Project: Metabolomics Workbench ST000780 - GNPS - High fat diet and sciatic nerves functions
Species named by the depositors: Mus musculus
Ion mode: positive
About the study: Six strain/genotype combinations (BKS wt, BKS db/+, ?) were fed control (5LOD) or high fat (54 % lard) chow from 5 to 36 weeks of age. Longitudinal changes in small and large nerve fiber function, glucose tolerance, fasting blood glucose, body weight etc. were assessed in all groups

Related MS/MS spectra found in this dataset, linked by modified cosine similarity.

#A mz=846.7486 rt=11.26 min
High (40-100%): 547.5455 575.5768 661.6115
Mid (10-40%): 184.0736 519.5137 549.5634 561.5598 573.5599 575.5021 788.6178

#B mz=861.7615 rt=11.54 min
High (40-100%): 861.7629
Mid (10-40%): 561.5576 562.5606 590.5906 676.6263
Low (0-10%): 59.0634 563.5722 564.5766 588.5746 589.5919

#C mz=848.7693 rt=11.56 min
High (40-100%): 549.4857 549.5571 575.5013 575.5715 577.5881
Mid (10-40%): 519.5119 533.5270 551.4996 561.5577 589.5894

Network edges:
C - A: 2.0208 (+H2)
B - A: 15.0129 (+HN)

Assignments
A: [M+NH4]+ of TG 50:3, C53H96O6 (rule-based lipid annotation).
C: Lipid: TG 50:2 (C53H98O6, [M+NH4]+).
B: Ion formula C53H101N2O6+; adduct and structure open. Another ion of the same compound would help confirm this.
